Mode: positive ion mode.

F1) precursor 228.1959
(81.0700,42%) C6H9+ (loss of C7H17NO2), (83.0856,36%) C6H11+ (loss of C7H15NO2), (93.0698,11%) C7H9+ (loss of C6H17NO2), (95.0855,100%) C7H11+ (loss of C6H15NO2), (97.1012,26%) C7H13+ (loss of C6H13NO2), (109.1012,58%) C8H13+ (loss of C5H13NO2), (111.0804,10%) C7H11O+ (loss of C6H15NO), (119.0855,18%) C9H11+ (loss of C4H15NO2), (133.1012,20%) C10H13+ (loss of C3H13NO2), (147.1169,11%) C11H15+ (loss of C2H11NO2), (151.1481,12%) C11H19+ (loss of C2H7NO2), (175.1482,70%) C13H19+ (loss of 2 H2O + NH3), (193.1587,27%) C13H21O+ (loss of H2O + NH3), (228.1959,12%) C13H26NO2+ (precursor)
ID: Ion formula C13H26NO2+; adduct and structure open. Estimated probability 1.00. tR 496 s.

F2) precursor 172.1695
(88.9527,1%), (107.9505,1%), (109.1014,1%) C8H13+ (loss of C2H9NO), (116.1069,18%) C6H14NO+ (loss of C4H8), (125.9609,2%), (130.1589,17%) C8H20N+ (loss of C2H2O), (130.9662,2%), (148.9769,5%), (172.1694,100%) C10H22NO+ (precursor)
ID: C10H22NO+; most likely C10H21NO as [M+H]+. No structure assigned. Estimated probability 0.97. tR 503 s.
Ranked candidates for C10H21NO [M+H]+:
  17% N,N-Dibutylacetamide, CCCCN(CCCC)C(C)=O
  83% other

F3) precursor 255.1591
(95.0855,5%) C7H11+ (loss of C7H12O4), (109.1012,16%) C8H13+ (loss of C6H10O4), (125.0961,4%), (135.0804,4%) C9H11O+ (loss of C5H12O3), (137.0961,6%) C9H13O+ (loss of C5H10O3), (139.0753,12%) C8H11O2+ (loss of C6H12O2), (149.1326,12%) C11H17+ (loss of C3H6O4), (151.1481,11%) C11H19+ (loss of C3H4O4), (153.0912,3%), (167.1430,9%) C11H19O+ (loss of C3H4O3), (191.1431,3%), (193.1587,3%), (195.1380,100%) C12H19O2+ (loss of C2H4O2), (255.1593,9%) C14H23O4+ (precursor)
ID: Ion formula C14H23O4+; adduct and structure open. Estimated probability 0.99. tR 507 s.

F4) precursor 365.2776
(83.9182,1%), (110.0592,1%), (126.0526,43%) C4H9NNaO2+, (240.2322,32%) C15H30NO+ (loss of C4H8NNaO2), (262.2142,41%) C15H29NNaO+ (loss of C4H9NO2), (301.1807,1%), (301.2157,3%), (307.2719,63%) C17H36N2NaO+ (loss of C2H2O2), (315.7426,1%), (365.2776,100%) C19H38N2NaO3+ (precursor)
ID: [M+Na]+ of C19H38N2O3: Lauramidopropyl betaine, CCCCCCCCCCCC(=O)NCCC[N+](C)(C)CC(=O)[O-], or an isomer much like it. Likely class: Carboxylic acids and derivatives. Estimated probability 0.94. tR 515 s.
Ranked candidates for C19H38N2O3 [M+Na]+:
  94% Lauramidopropyl betaine, CCCCCCCCCCCC(=O)NCCC[N+](C)(C)CC(=O)[O-]
  6% other

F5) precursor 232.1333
(83.0492,2%), (94.0653,6%) C6H8N+ (loss of C8H10O2), (111.0441,67%) C6H7O2+ (loss of C8H11N), (139.0754,5%) C8H11O2+ (loss of C6H7N), (143.0732,3%), (144.0809,2%), (146.0601,100%) C9H8NO+ (loss of C5H10O), (158.0965,30%) C11H12N+ (loss of C3H6O2), (168.0808,2%), (176.1071,2%), (186.0914,75%) C12H12NO+ (loss of C2H6O), (204.1019,17%) C12H14NO2+ (loss of C2H4), (214.1226,9%) C14H16NO+ (loss of H2O), (232.1334,31%) C14H18NO2+ (precursor)
ID: C14H18NO2+; most likely C14H17NO2 as [M+H]+. No structure assigned. Estimated probability 0.72. tR 518 s.

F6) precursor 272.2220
(81.0700,8%) C6H9+ (loss of C9H21NO3), (83.0856,5%) C6H11+ (loss of C9H19NO3), (95.0855,14%) C7H11+ (loss of C8H19NO3), (97.1011,4%) C7H13+ (loss of C8H17NO3), (109.1012,10%) C8H13+ (loss of C7H17NO3), (121.1012,8%) C9H13+ (loss of C6H17NO3), (135.1167,9%) C10H15+ (loss of C5H15NO3), (138.1278,7%) C9H16N+ (loss of C6H14O3), (152.1434,8%) C10H18N+ (loss of C5H12O3), (191.1793,10%) C14H23+ (loss of CH7NO3), (208.2060,23%) C14H26N+ (loss of CH2O2 + H2O), (209.1901,5%) C14H25O+ (loss of CH5NO2), (236.2006,5%) C15H26NO+ (loss of 2 H2O), (254.2115,100%) C15H28NO2+ (loss of H2O)
ID: C15H30NO3+; most likely C15H29NO3 as [M+H]+. No structure assigned. Estimated probability 0.98. tR 530 s.
Ranked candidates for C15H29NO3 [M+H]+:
  16% 15-amino-15-oxopentadecanoic acid, NC(=O)CCCCCCCCCCCCCC(=O)O (in silico)
  84% other

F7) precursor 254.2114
(81.0700,14%) C6H9+ (loss of C9H19NO2), (83.0856,11%) C6H11+ (loss of C9H17NO2), (93.0700,8%) C7H9+ (loss of C8H19NO2), (95.0855,27%) C7H11+ (loss of C8H17NO2), (97.1012,10%) C7H13+ (loss of C8H15NO2), (109.1012,21%) C8H13+ (loss of C7H15NO2), (121.1011,16%) C9H13+ (loss of C6H15NO2), (135.1168,15%) C10H15+ (loss of C5H13NO2), (138.1278,12%) C9H16N+ (loss of C6H12O2), (152.1434,17%) C10H18N+ (loss of C5H10O2), (166.1589,9%) C11H20N+ (loss of C4H8O2), (191.1796,13%) C14H23+ (loss of CH5NO2), (208.2060,38%) C14H26N+ (loss of CH2O2), (254.2116,100%) C15H28NO2+ (precursor)
ID: Ion formula C15H28NO2+; adduct and structure open. Estimated probability 0.99. tR 532 s.

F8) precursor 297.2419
(81.0701,67%) C6H9+, (85.1013,34%) C6H13+, (93.0699,27%) C7H9+, (95.0855,70%) C7H11+, (109.1015,37%) C8H13+ (loss of C10H20O3), (113.0958,37%) C7H13O+ (loss of C11H20O2), (121.1009,39%) C9H13+ (loss of C9H20O3), (123.1169,26%) C9H15+ (loss of C9H18O3), (127.1120,26%) C8H15O+ (loss of C10H18O2), (135.1167,32%) C10H15+ (loss of C8H18O3), (149.0232,37%), (232.9281,62%), (250.9388,60%), (279.2318,100%) C18H31O2+ (loss of H2O)
ID: Ion formula C18H33O3+; adduct and structure open. Estimated probability 1.00. tR 536 s.

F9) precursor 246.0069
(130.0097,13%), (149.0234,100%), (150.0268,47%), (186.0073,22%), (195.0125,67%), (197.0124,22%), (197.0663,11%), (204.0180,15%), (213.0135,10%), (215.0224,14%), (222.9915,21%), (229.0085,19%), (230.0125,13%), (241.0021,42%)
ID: Not annotated. tR 536 s.

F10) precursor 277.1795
(84.9596,2%), (171.1380,2%), (177.1274,1%), (179.1064,13%) C11H15O2+ (loss of C6H10O), (212.9465,3%), (219.1383,2%), (230.9573,4%), (235.1692,100%) C15H23O2+ (loss of C2H2O), (277.1797,94%) C17H25O3+ (precursor)
ID: Ion formula C17H25O3+; adduct and structure open. Estimated probability 0.99. tR 544 s.

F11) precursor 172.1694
(85.1011,1%) C6H13+ (loss of C4H9NO), (88.0757,21%) C4H10NO+ (loss of C6H12), (88.9526,1%), (100.0756,1%) C5H10NO+ (loss of C5H12), (102.0912,11%) C5H12NO+ (loss of C5H10), (109.1012,2%) C8H13+ (loss of C2H9NO), (116.1068,4%) C6H14NO+ (loss of C4H8), (121.0044,2%), (125.9610,2%), (130.0097,6%), (130.9664,2%), (139.0151,2%), (148.9769,7%), (172.1695,100%) C10H22NO+ (precursor)
ID: C10H22NO+; most likely C10H21NO as [M+H]+. No structure assigned. Estimated probability 0.97. tR 545 s.
Ranked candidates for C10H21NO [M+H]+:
  12% Decanamide, CCCCCCCCCC(N)=O
  7% N,N-Dimethyloctanamide, CCCCCCCC(=O)N(C)C
  81% other

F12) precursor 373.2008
(109.0648,79%) C7H9O+, (123.0802,17%) C8H11O+, (145.1009,15%) C11H13+, (157.1014,14%) C12H13+, (183.1174,14%) C14H15+ (loss of C8H14O5), (211.1485,19%) C16H19+ (loss of C6H10O5), (213.1271,17%) C15H17O+ (loss of C7H12O4), (241.1589,20%) C17H21O+ (loss of C5H8O4), (267.1737,26%) C19H23O+ (loss of C3H6O4), (281.1902,25%) C20H25O+ (loss of C2H4O4), (309.1847,40%) C21H25O2+ (loss of CH2O2 + H2O), (327.1963,70%) C21H27O3+ (loss of CH2O2), (355.1911,17%) C22H27O4+ (loss of H2O), (373.2001,100%) C22H29O5+ (precursor)
ID: Ion formula C22H29O5+; adduct and structure open. Estimated probability 1.00. tR 553 s.

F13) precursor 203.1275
(79.0544,7%) C6H7+ (loss of C4H12O4), (81.0700,6%) C6H9+ (loss of C4H10O4), (83.0856,21%) C6H11+ (loss of C4H8O4), (93.0698,7%) C7H9+ (loss of C3H10O4), (97.1011,80%) C7H13+ (loss of C3H6O4), (107.0855,30%) C8H11+ (loss of C2H8O4), (111.0804,3%), (125.0960,100%) C8H13O+ (loss of C2H6O3), (135.0803,20%) C9H11O+ (loss of CH8O3), (153.0909,15%) C9H13O2+ (loss of CH6O2), (157.1222,6%) C9H17O2+ (loss of CH2O2), (171.1013,4%) C9H15O3+ (loss of CH4O), (189.1120,3%), (203.1276,34%) C10H19O4+ (precursor)
ID: Ion formula C10H19O4+; adduct and structure open. Possibly formed in the source. Estimated probability 1.00. tR 556 s.

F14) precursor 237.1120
(107.0854,13%) C8H11+ (loss of C5H6O4), (109.1012,16%) C8H13+ (loss of C5H4O4), (111.0440,23%) C6H7O2+ (loss of C7H10O2), (121.1013,20%) C9H13+ (loss of C4H4O4), (137.0960,20%) C9H13O+ (loss of C4H4O3), (151.1118,13%) C10H15O+ (loss of C3H2O3), (153.0545,22%) C8H9O3+ (loss of C5H8O), (177.1277,16%), (177.1636,17%), (179.1431,16%), (191.1063,23%) C12H15O2+ (loss of CH2O2), (209.1172,100%) C12H17O3+ (loss of CO), (219.1742,18%), (237.1087,16%)
ID: Ion formula C13H17O4+; adduct and structure open. Estimated probability 0.99. tR 557 s.
Ranked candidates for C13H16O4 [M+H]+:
  11% CC1(C)CC(=O)C2=C(C1)OC1OC(=O)CC21C
  6% CC1(C)CC(=O)C2=C(C1)OC1(CCC(=O)O1)C2
  83% other

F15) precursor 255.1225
(95.0855,21%) C7H11+ (loss of C6H8O5), (107.0855,32%) C8H11+ (loss of C5H8O5), (109.1012,52%) C8H13+ (loss of C5H6O5), (121.1012,38%) C9H13+ (loss of C4H6O5), (135.1168,20%) C10H15+ (loss of C3H4O5), (137.0960,22%) C9H13O+ (loss of C4H6O4), (177.1637,22%), (179.1431,21%), (191.1793,59%), (195.1379,22%), (209.1171,100%) C12H17O3+ (loss of CH2O2), (219.1744,39%), (237.1120,29%) C13H17O4+ (loss of H2O), (237.1849,70%)
ID: C13H19O5+; most likely C13H18O5 as [M+H]+. No structure assigned. Estimated probability 0.97. tR 557 s.

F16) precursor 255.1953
(95.0854,30%) C7H11+ (loss of C8H16O3), (107.0855,43%) C8H11+ (loss of C7H16O3), (109.1012,69%) C8H13+ (loss of C7H14O3), (121.1012,41%) C9H13+ (loss of C6H14O3), (135.1168,31%) C10H15+ (loss of C5H12O3), (137.0960,20%) C9H13O+ (loss of C6H14O2), (161.1323,22%) C12H17+ (loss of C3H10O3), (177.1636,29%) C13H21+ (loss of C2H6O3), (179.1431,25%) C12H19O+ (loss of C3H8O2), (191.1793,77%) C14H23+ (loss of CH2O2 + H2O), (195.1383,35%) C12H19O2+ (loss of C3H8O), (209.1169,35%), (219.1743,40%) C15H23O+ (loss of 2 H2O), (237.1849,100%) C15H25O2+ (loss of H2O)
ID: Ion formula C15H27O3+; adduct and structure open. Estimated probability 1.00. tR 558 s.

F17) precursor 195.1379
(93.0699,17%) C7H9+ (loss of C5H10O2), (95.0855,41%) C7H11+ (loss of C5H8O2), (107.0855,21%) C8H11+ (loss of C4H8O2), (109.1012,100%) C8H13+ (loss of C4H6O2), (111.0804,42%) C7H11O+ (loss of C5H8O), (121.1012,13%) C9H13+ (loss of C3H6O2), (123.1166,11%) C9H15+ (loss of C3H4O2), (125.0962,27%) C8H13O+ (loss of C4H6O), (138.0663,11%), (139.0753,34%) C8H11O2+ (loss of C4H8), (149.1325,57%) C11H17+ (loss of CH2O2), (151.1481,19%) C11H19+ (loss of CO2), (167.1430,43%) C11H19O+ (loss of CO), (195.1382,32%) C12H19O2+ (precursor)
ID: Ion formula C12H19O2+; adduct and structure open. Estimated probability 1.00. May be an in-source fragment of F16. tR 562 s.

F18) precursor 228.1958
(81.0700,39%) C6H9+ (loss of C7H17NO2), (83.0856,35%) C6H11+ (loss of C7H15NO2), (93.0699,14%) C7H9+ (loss of C6H17NO2), (95.0855,100%) C7H11+ (loss of C6H15NO2), (97.1012,27%) C7H13+ (loss of C6H13NO2), (109.1012,60%) C8H13+ (loss of C5H13NO2), (111.0805,10%) C7H11O+ (loss of C6H15NO), (119.0855,18%) C9H11+ (loss of C4H15NO2), (133.1011,24%) C10H13+ (loss of C3H13NO2), (147.1167,13%) C11H15+ (loss of C2H11NO2), (151.1480,11%) C11H19+ (loss of C2H7NO2), (175.1481,67%) C13H19+ (loss of 2 H2O + NH3), (193.1587,28%) C13H21O+ (loss of H2O + NH3), (228.1960,14%) C13H26NO2+ (precursor)
ID: Ion formula C13H26NO2+; adduct and structure open. Likely class: Fatty Acyls. Estimated probability 1.00. tR 563 s.

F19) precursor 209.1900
(83.0856,16%) C6H11+ (loss of C8H14O), (84.9598,22%), (85.1013,12%) C6H13+ (loss of C8H12O), (95.0855,31%) C7H11+ (loss of C7H14O), (107.0855,16%) C8H11+ (loss of C6H14O), (109.1012,16%) C8H13+ (loss of C6H12O), (111.0804,8%) C7H11O+ (loss of C7H14), (121.1012,10%) C9H13+ (loss of C5H12O), (125.0961,31%) C8H13O+ (loss of C6H12), (135.1167,28%) C10H15+ (loss of C4H10O), (153.1274,61%) C10H17O+ (loss of C4H8), (167.1430,11%) C11H19O+ (loss of C3H6), (191.1794,8%) C14H23+ (loss of H2O), (209.1900,100%) C14H25O+ (precursor)
ID: Ion formula C14H25O+; adduct and structure open. Estimated probability 1.00. tR 566 s.

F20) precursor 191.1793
(83.0857,15%) C6H11+ (loss of C8H12), (91.0541,5%) C7H7+ (loss of C7H16), (93.0700,9%) C7H9+ (loss of C7H14), (95.0856,4%) C7H11+ (loss of C7H12), (107.0856,21%) C8H11+ (loss of C6H12), (109.1012,5%) C8H13+ (loss of C6H10), (119.0858,8%) C9H11+ (loss of C5H12), (121.1012,27%) C9H13+ (loss of C5H10), (135.1168,100%) C10H15+ (loss of C4H8), (140.0298,5%), (149.0236,8%), (149.1324,12%) C11H17+ (loss of C3H6), (150.0267,32%), (191.1794,31%) C14H23+ (precursor)
ID: Ion formula C14H23+; adduct and structure open. Estimated probability 0.94. tR 566 s.

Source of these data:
Source given for the study: environmental samples
Mass spectrometer: Q Exactive
Extract: solid phase extraction (PPL), methanol
Method: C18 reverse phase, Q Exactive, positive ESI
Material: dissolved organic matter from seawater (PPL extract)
Title: Lab ETNP 2017 and 2018
MassIVE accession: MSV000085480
